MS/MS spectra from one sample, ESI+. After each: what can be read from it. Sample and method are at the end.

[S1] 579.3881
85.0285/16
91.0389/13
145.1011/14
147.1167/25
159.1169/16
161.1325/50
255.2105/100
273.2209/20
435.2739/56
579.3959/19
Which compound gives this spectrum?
Level 3: C33H54O8 | [M+H]+ | Timosaponin a1 or isomer | CC1CCC2(OC1)OC1CC3C4CCC5CC(OC6OC(CO)C(O)C(O)C6O)CCC5(C)C4CCC3(C)C1C2C. tR 711 s.
Peak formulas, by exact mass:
- 85.0285 = C4H5O2+
- 91.0389 = C3H7O3+
- 145.1011 = C11H13+
- 147.1167 = C11H15+
- 159.1169 = C12H15+
- 161.1325 = C12H17+
- 255.2105 = C19H27+
- 273.2209 = C19H29O+
- 435.2739 = C25H39O6+
- 579.3959 = precursor

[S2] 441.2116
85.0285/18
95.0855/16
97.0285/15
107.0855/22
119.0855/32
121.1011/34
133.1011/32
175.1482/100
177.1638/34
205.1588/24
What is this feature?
Ion formula C22H33O9+; adduct and structure open. tR 691 s.
Peak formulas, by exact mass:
- 85.0285 = C4H5O2+
- 95.0855 = C7H11+
- 97.0285 = C5H5O2+
- 107.0855 = C8H11+
- 119.0855 = C9H11+
- 121.1011 = C9H13+
- 133.1011 = C10H13+
- 175.1482 = C13H19+
- 177.1638 = C13H21+
- 205.1588 = C14H21O+

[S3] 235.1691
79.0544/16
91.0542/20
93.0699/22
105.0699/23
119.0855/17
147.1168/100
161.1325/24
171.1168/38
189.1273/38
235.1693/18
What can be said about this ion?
Ion formula C15H23O2+; adduct and structure open. tR 732 s.
Peak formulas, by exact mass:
- 79.0544 = C6H7+
- 91.0542 = C7H7+
- 93.0699 = C7H9+
- 105.0699 = C8H9+
- 119.0855 = C9H11+
- 147.1168 = C11H15+
- 161.1325 = C12H17+
- 171.1168 = C13H15+
- 189.1273 = C13H17O+
- 235.1693 = precursor

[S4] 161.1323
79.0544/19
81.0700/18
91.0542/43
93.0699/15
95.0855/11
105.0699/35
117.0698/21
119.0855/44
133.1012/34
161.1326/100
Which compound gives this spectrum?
Ion formula C12H17+; adduct and structure open. Possibly an in-source product of S3. tR 732 s.
Peak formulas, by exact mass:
- 79.0544 = C6H7+
- 81.0700 = C6H9+
- 91.0542 = C7H7+
- 93.0699 = C7H9+
- 95.0855 = C7H11+
- 105.0699 = C8H9+
- 117.0698 = C9H9+
- 119.0855 = C9H11+
- 133.1012 = C10H13+
- 161.1326 = precursor

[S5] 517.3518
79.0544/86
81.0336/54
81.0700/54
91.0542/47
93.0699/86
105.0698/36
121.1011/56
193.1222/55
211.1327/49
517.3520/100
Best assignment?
Ion formula C31H49O6+; adduct and structure open. tR 723 s.
Peak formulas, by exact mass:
- 79.0544 = C6H7+
- 81.0336 = C5H5O+
- 81.0700 = C6H9+
- 91.0542 = C7H7+
- 93.0699 = C7H9+
- 105.0698 = C8H9+
- 121.1011 = C9H13+
- 193.1222 = C12H17O2+
- 211.1327 = C12H19O3+
- 517.3520 = precursor

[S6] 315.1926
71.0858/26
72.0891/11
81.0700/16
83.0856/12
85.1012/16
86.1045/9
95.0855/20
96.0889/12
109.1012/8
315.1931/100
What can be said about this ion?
Ion formula C18H28NaO3+; adduct and structure open. Another ion of the same compound would help confirm this. tR 735 s.
Peak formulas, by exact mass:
- 71.0858 = C5H11+
- 81.0700 = C6H9+
- 83.0856 = C6H11+
- 85.1012 = C6H13+
- 95.0855 = C7H11+
- 109.1012 = C8H13+
- 315.1931 = precursor

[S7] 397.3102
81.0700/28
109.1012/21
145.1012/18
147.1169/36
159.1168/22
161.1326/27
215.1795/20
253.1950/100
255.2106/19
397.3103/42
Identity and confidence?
Ion formula C27H41O2+; adduct and structure open. tR 699 s.
Peak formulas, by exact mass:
- 81.0700 = C6H9+
- 109.1012 = C8H13+
- 145.1012 = C11H13+
- 147.1169 = C11H15+
- 159.1168 = C12H15+
- 161.1326 = C12H17+
- 215.1795 = C16H23+
- 253.1950 = C19H25+
- 255.2106 = C19H27+
- 397.3103 = precursor

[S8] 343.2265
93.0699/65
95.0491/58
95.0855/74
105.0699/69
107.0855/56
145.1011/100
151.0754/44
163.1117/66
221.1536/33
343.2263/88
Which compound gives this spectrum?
Ion formula C22H31O3+; adduct and structure open. tR 712 s.
Peak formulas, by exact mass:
- 93.0699 = C7H9+
- 95.0491 = C6H7O+
- 95.0855 = C7H11+
- 105.0699 = C8H9+
- 107.0855 = C8H11+
- 145.1011 = C11H13+
- 151.0754 = C9H11O2+
- 163.1117 = C11H15O+
- 221.1536 = C14H21O2+
- 343.2263 = precursor

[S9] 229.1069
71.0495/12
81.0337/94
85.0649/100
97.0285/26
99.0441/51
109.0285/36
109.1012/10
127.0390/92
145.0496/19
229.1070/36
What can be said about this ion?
Ion formula C11H17O5+; adduct and structure open. tR 658 s.
Peak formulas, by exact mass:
- 71.0495 = C4H7O+
- 81.0337 = C5H5O+
- 85.0649 = C5H9O+
- 97.0285 = C5H5O2+
- 99.0441 = C5H7O2+
- 109.0285 = C6H5O2+
- 109.1012 = C8H13+
- 127.0390 = C6H7O3+
- 145.0496 = C6H9O4+
- 229.1070 = precursor

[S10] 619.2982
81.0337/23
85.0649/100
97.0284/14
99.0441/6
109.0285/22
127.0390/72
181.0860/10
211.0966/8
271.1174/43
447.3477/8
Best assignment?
Ion formula C29H47O14+; adduct and structure open. tR 660 s.
Peak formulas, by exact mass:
- 81.0337 = C5H5O+
- 85.0649 = C5H9O+
- 97.0284 = C5H5O2+
- 99.0441 = C5H7O2+
- 109.0285 = C6H5O2+
- 127.0390 = C6H7O3+
- 181.0860 = C10H13O3+
- 211.0966 = C11H15O4+
- 271.1174 = C13H19O6+

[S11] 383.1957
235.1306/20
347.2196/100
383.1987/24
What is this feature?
Ion C19H33ClNaO4+, likely [M+Na]+ of C19H33ClO4; structure open. tR 741 s.
Peak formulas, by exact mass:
- 235.1306 = C12H20NaO3+
- 347.2196 = C19H32NaO4+
- 383.1987 = precursor

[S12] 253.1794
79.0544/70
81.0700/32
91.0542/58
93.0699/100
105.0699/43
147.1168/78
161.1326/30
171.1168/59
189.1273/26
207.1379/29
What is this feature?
Ion formula C15H25O3+; adduct and structure open. tR 731 s.
Peak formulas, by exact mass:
- 79.0544 = C6H7+
- 81.0700 = C6H9+
- 91.0542 = C7H7+
- 93.0699 = C7H9+
- 105.0699 = C8H9+
- 147.1168 = C11H15+
- 161.1326 = C12H17+
- 171.1168 = C13H15+
- 189.1273 = C13H17O+
- 207.1379 = C13H19O2+

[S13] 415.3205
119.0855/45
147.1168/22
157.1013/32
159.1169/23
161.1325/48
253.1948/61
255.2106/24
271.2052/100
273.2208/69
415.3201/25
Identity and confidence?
Level 3: C27H42O3 | [M+H]+ | diosgenin or isomer | CC1CCC2(OC1)OC1CC3C4CC=C5CC(O)CCC5(C)C4CCC3(C)C1C2C. tR 698 s.
Peak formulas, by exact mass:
- 119.0855 = C9H11+
- 147.1168 = C11H15+
- 157.1013 = C12H13+
- 159.1169 = C12H15+
- 161.1325 = C12H17+
- 253.1948 = C19H25+
- 271.2052 = C19H27O+
- 415.3201 = precursor

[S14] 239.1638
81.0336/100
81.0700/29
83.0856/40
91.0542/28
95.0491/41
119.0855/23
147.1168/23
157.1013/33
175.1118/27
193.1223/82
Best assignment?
Ion formula C14H23O3+; adduct and structure open. tR 726 s.
Peak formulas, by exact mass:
- 81.0336 = C5H5O+
- 81.0700 = C6H9+
- 83.0856 = C6H11+
- 91.0542 = C7H7+
- 95.0491 = C6H7O+
- 119.0855 = C9H11+
- 147.1168 = C11H15+
- 157.1013 = C12H13+
- 175.1118 = C12H15O+
- 193.1223 = C12H17O2+

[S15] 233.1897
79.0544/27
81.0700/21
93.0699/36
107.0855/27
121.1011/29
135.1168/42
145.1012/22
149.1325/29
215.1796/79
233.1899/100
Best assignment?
Ion formula C16H25O+; adduct and structure open. tR 670 s.
Peak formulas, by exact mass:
- 79.0544 = C6H7+
- 81.0700 = C6H9+
- 93.0699 = C7H9+
- 107.0855 = C8H11+
- 121.1011 = C9H13+
- 135.1168 = C10H15+
- 145.1012 = C11H13+
- 149.1325 = C11H17+
- 215.1796 = C16H23+
- 233.1899 = precursor

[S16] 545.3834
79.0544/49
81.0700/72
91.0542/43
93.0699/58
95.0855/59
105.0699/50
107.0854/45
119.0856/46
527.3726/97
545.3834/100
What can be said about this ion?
Ion formula C33H53O6+; adduct and structure open. tR 693 s.
Peak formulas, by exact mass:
- 79.0544 = C6H7+
- 81.0700 = C6H9+
- 91.0542 = C7H7+
- 93.0699 = C7H9+
- 95.0855 = C7H11+
- 105.0699 = C8H9+
- 107.0854 = C8H11+
- 119.0856 = C9H11+
- 527.3726 = C33H51O5+
- 545.3834 = precursor

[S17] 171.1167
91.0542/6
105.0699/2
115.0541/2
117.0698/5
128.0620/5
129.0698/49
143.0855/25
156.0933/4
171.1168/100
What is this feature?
Ion formula C13H15+; adduct and structure open. tR 731 s.
Peak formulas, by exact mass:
- 91.0542 = C7H7+
- 105.0699 = C8H9+
- 115.0541 = C9H7+
- 117.0698 = C9H9+
- 128.0620 = C10H8+•
- 129.0698 = C10H9+
- 143.0855 = C11H11+
- 171.1168 = precursor

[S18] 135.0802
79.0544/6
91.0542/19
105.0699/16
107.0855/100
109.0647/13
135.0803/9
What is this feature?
Ion formula C9H11O+; adduct and structure open. tR 673 s.
Peak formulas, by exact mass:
- 79.0544 = C6H7+
- 91.0542 = C7H7+
- 105.0699 = C8H9+
- 107.0855 = C8H11+
- 109.0647 = C7H9O+
- 135.0803 = precursor

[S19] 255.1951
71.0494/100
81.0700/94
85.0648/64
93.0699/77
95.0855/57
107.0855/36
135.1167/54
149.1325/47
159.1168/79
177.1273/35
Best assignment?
Ion formula C15H27O3+; adduct and structure open. tR 710 s.
Peak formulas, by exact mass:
- 71.0494 = C4H7O+
- 81.0700 = C6H9+
- 85.0648 = C5H9O+
- 93.0699 = C7H9+
- 95.0855 = C7H11+
- 107.0855 = C8H11+
- 135.1167 = C10H15+
- 149.1325 = C11H17+
- 159.1168 = C12H15+
- 177.1273 = C12H17O+

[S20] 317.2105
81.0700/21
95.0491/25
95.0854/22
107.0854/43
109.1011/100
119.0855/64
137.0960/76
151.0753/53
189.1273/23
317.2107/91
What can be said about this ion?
Ion C20H29O3+, likely [M+H]+ of C20H28O3; structure open. tR 679 s.
Peak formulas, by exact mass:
- 81.0700 = C6H9+
- 95.0491 = C6H7O+
- 95.0854 = C7H11+
- 107.0854 = C8H11+
- 109.1011 = C8H13+
- 119.0855 = C9H11+
- 137.0960 = C9H13O+
- 151.0753 = C9H11O2+
- 189.1273 = C13H17O+
- 317.2107 = precursor
Chance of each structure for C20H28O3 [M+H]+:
- hydroxyretinoate, CC(C=CC1=C(C)C(O)CCC1(C)C)=CC=CC(C)=CC(=O)O (18%)
- CC(C=CC1=C(C)C(=O)C(O)CC1(C)C)=CC=CC(C)=CCO (7%)
- CC(C=CC=C(C)C=CC(=O)C1(C)CC(O)CC1(C)C)=CC=O (5%)
- CC(C=CC=C(C)C=CC12OC1(C)CC(O)CC2(C)C)=CC=O (in silico) (3%)
- none of these (67%)

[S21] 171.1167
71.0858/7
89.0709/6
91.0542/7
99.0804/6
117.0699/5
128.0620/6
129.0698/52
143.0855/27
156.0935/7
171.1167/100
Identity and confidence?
Ion formula C13H15+; adduct and structure open. tR 708 s.
Peak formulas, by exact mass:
- 71.0858 = C5H11+
- 91.0542 = C7H7+
- 117.0699 = C9H9+
- 128.0620 = C10H8+•
- 129.0698 = C10H9+
- 143.0855 = C11H11+
- 156.0935 = C12H12+•
- 171.1167 = precursor

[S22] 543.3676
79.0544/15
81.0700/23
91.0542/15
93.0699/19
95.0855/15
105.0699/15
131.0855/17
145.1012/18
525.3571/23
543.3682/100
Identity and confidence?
Ion formula C33H51O6+; adduct and structure open. tR 676 s.
Peak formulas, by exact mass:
- 79.0544 = C6H7+
- 81.0700 = C6H9+
- 91.0542 = C7H7+
- 93.0699 = C7H9+
- 95.0855 = C7H11+
- 105.0699 = C8H9+
- 131.0855 = C10H11+
- 145.1012 = C11H13+
- 525.3571 = C33H49O5+
- 543.3682 = precursor

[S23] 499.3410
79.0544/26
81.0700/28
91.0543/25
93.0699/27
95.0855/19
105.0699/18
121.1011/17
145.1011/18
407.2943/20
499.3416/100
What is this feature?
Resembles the [M+H]+ spectrum of Cholic Acid, Methyl Ester (COC(=O)CCC(C)C1CCC2C3C(O)CC4CC(O)CCC4(C)C3CC(O)C12C, m/z 423.3105); the precursor differs by +C6H4. That gives C31H46O5 ([M+H]+). The scaffold is a hypothesis. tR 725 s.
Peak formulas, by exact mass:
- 79.0544 = C6H7+
- 81.0700 = C6H9+
- 91.0543 = C7H7+
- 93.0699 = C7H9+
- 95.0855 = C7H11+
- 105.0699 = C8H9+
- 121.1011 = C9H13+
- 145.1011 = C11H13+
- 499.3416 = precursor

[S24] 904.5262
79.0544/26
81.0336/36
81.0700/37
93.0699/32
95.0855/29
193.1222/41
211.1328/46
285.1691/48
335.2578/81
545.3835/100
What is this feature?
Ion C45H78NO17+, likely [M+NH4]+ of C45H74O17; structure open. tR 722 s.
Peak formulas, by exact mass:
- 79.0544 = C6H7+
- 81.0336 = C5H5O+
- 81.0700 = C6H9+
- 93.0699 = C7H9+
- 95.0855 = C7H11+
- 193.1222 = C12H17O2+
- 211.1328 = C12H19O3+
- 285.1691 = C15H25O5+
- 335.2578 = C21H35O3+
- 545.3835 = C33H53O6+

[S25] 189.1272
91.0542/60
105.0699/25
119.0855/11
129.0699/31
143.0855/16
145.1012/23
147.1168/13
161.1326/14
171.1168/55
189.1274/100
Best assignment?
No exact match. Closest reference: Dihydrojasmonic Acid, CCCCCC1C(=O)CCC1CC(=O)O ([M+H-2H2O]+ 177.1274), shifted by +12.0000 (+C). Ion formula C13H17O+. The scaffold is a hypothesis. tR 732 s.
Peak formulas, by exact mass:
- 91.0542 = C7H7+
- 105.0699 = C8H9+
- 119.0855 = C9H11+
- 129.0699 = C10H9+
- 143.0855 = C11H11+
- 145.1012 = C11H13+
- 147.1168 = C11H15+
- 161.1326 = C12H17+
- 171.1168 = C13H15+
- 189.1274 = precursor

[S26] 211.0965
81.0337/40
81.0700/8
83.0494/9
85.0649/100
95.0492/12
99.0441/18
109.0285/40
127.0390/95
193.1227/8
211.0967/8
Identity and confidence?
Ion formula C11H15O4+; adduct and structure open. tR 660 s.
Peak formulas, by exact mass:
- 81.0337 = C5H5O+
- 81.0700 = C6H9+
- 83.0494 = C5H7O+
- 85.0649 = C5H9O+
- 95.0492 = C6H7O+
- 99.0441 = C5H7O2+
- 109.0285 = C6H5O2+
- 127.0390 = C6H7O3+
- 211.0967 = precursor

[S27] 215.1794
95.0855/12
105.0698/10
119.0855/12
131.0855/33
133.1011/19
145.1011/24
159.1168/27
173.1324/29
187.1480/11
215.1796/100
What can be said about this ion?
Ion formula C16H23+; adduct and structure open. tR 670 s.
Peak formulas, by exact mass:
- 95.0855 = C7H11+
- 105.0698 = C8H9+
- 119.0855 = C9H11+
- 131.0855 = C10H11+
- 133.1011 = C10H13+
- 145.1011 = C11H13+
- 159.1168 = C12H15+
- 173.1324 = C13H17+
- 187.1480 = C14H19+
- 215.1796 = precursor

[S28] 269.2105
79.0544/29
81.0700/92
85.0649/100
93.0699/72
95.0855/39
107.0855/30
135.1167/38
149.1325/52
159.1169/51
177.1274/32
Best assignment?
Tentative composition C16H29O3+. tR 724 s.
Peak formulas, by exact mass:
- 79.0544 = C6H7+
- 81.0700 = C6H9+
- 85.0649 = C5H9O+
- 93.0699 = C7H9+
- 95.0855 = C7H11+
- 107.0855 = C8H11+
- 135.1167 = C10H15+
- 149.1325 = C11H17+

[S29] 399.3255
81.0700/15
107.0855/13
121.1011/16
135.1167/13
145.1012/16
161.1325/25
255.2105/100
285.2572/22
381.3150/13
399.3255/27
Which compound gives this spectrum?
Ion formula C27H43O2+; adduct and structure open. tR 710 s.
Peak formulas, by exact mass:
- 81.0700 = C6H9+
- 107.0855 = C8H11+
- 121.1011 = C9H13+
- 135.1167 = C10H15+
- 145.1012 = C11H13+
- 161.1325 = C12H17+
- 255.2105 = C19H27+
- 285.2572 = C21H33+
- 381.3150 = C27H41O+
- 399.3255 = precursor

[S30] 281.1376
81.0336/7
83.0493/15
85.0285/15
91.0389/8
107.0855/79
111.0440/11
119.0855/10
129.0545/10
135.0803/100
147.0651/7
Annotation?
Ion formula C15H21O5+; adduct and structure open. tR 673 s.
Peak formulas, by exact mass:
- 81.0336 = C5H5O+
- 83.0493 = C5H7O+
- 85.0285 = C4H5O2+
- 91.0389 = C3H7O3+
- 107.0855 = C8H11+
- 111.0440 = C6H7O2+
- 119.0855 = C9H11+
- 129.0545 = C6H9O3+
- 135.0803 = C9H11O+
- 147.0651 = C6H11O4+
Chance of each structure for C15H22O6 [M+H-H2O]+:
- Cc1ccc(C2OC(CO)C(O)C(C(O)CO)O2)cc1C (9%)
- Cc1ccc(C2OCC(O)C(C(O)C(O)CO)O2)c(C)c1 (5%)
- none of these (86%)

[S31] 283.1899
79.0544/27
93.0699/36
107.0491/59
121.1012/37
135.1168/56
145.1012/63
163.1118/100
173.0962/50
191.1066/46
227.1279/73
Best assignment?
Ion C16H27O4+, likely [M+H]+ of C16H26O4; structure open. tR 739 s.
Peak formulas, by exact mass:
- 79.0544 = C6H7+
- 93.0699 = C7H9+
- 107.0491 = C7H7O+
- 121.1012 = C9H13+
- 135.1168 = C10H15+
- 145.1012 = C11H13+
- 163.1118 = C11H15O+
- 227.1279 = C12H19O4+

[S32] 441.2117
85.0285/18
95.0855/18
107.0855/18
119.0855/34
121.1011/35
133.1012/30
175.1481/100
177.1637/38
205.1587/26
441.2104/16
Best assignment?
Ion formula C22H33O9+; adduct and structure open. tR 667 s.
Peak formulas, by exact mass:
- 85.0285 = C4H5O2+
- 95.0855 = C7H11+
- 107.0855 = C8H11+
- 119.0855 = C9H11+
- 121.1011 = C9H13+
- 133.1012 = C10H13+
- 175.1481 = C13H19+
- 177.1637 = C13H21+
- 205.1587 = C14H21O+
- 441.2104 = precursor

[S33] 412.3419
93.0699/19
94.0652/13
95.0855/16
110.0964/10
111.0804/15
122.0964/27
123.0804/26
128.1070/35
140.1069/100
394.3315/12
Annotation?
Ion formula C24H46NO4+; adduct and structure open. tR 698 s.
Peak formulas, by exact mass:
- 93.0699 = C7H9+
- 94.0652 = C6H8N+
- 95.0855 = C7H11+
- 110.0964 = C7H12N+
- 111.0804 = C7H11O+
- 122.0964 = C8H12N+
- 123.0804 = C8H11O+
- 128.1070 = C7H14NO+
- 140.1069 = C8H14NO+
- 394.3315 = C24H44NO3+

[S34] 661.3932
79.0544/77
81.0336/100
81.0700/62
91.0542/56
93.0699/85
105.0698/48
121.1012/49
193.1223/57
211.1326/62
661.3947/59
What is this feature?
Ion formula C37H57O10+; adduct and structure open. tR 723 s.
Peak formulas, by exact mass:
- 79.0544 = C6H7+
- 81.0336 = C5H5O+
- 81.0700 = C6H9+
- 91.0542 = C7H7+
- 93.0699 = C7H9+
- 105.0698 = C8H9+
- 121.1012 = C9H13+
- 193.1223 = C12H17O2+
- 211.1326 = C12H19O3+
- 661.3947 = precursor

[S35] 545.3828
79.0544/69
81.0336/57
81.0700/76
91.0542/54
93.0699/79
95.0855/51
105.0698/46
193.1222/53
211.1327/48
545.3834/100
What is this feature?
Ion formula C33H53O6+; adduct and structure open. tR 720 s.
Peak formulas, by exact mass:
- 79.0544 = C6H7+
- 81.0336 = C5H5O+
- 81.0700 = C6H9+
- 91.0542 = C7H7+
- 93.0699 = C7H9+
- 95.0855 = C7H11+
- 105.0698 = C8H9+
- 193.1222 = C12H17O2+
- 211.1327 = C12H19O3+
- 545.3834 = precursor

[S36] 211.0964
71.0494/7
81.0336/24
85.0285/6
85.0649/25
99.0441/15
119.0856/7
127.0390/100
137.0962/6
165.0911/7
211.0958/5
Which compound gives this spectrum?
Ion formula C11H15O4+; adduct and structure open. tR 703 s.
Peak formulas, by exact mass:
- 71.0494 = C4H7O+
- 81.0336 = C5H5O+
- 85.0285 = C4H5O2+
- 85.0649 = C5H9O+
- 99.0441 = C5H7O2+
- 119.0856 = C9H11+
- 127.0390 = C6H7O3+
- 137.0962 = C9H13O+
- 165.0911 = C10H13O2+
- 211.0958 = precursor

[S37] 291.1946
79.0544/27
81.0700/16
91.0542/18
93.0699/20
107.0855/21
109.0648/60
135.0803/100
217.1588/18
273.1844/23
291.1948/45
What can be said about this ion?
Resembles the [M+H]+ spectrum of nandrolone (CC12CCC3C4=C(CCC3C1CCC2O)CC(=O)CC4, m/z 275.2006); the precursor differs by +O. That gives C18H26O3 ([M+H]+). Likely change: an extra oxygen (hydroxylated or oxidized form). The scaffold is a hypothesis. tR 726 s.
Peak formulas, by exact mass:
- 79.0544 = C6H7+
- 81.0700 = C6H9+
- 91.0542 = C7H7+
- 93.0699 = C7H9+
- 107.0855 = C8H11+
- 109.0648 = C7H9O+
- 135.0803 = C9H11O+
- 273.1844 = C18H25O2+
- 291.1948 = precursor

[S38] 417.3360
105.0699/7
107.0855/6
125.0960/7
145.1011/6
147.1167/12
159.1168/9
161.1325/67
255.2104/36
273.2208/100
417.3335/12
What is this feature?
Tigogenin, C27H44O3, [M+H]+, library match (level 2). SMILES CC1CCC2(OC1)OC1CC3C4CCC5CC(O)CCC5(C)C4CCC3(C)C1C2C. tR 709 s.
Peak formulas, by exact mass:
- 105.0699 = C8H9+
- 107.0855 = C8H11+
- 125.0960 = C8H13O+
- 145.1011 = C11H13+
- 147.1167 = C11H15+
- 159.1168 = C12H15+
- 161.1325 = C12H17+
- 255.2104 = C19H27+
- 273.2208 = C19H29O+
- 417.3335 = precursor

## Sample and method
Organism: Solanum lycopersicum
MS platform: Q Exactive
Material: Seedling
Method: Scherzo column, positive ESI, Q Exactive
Extract: methanol-water (1:1)
Time: 3 days post planting
Title: Tomato Endophyte Positive Mode
Tags: Tomato, Endophyte
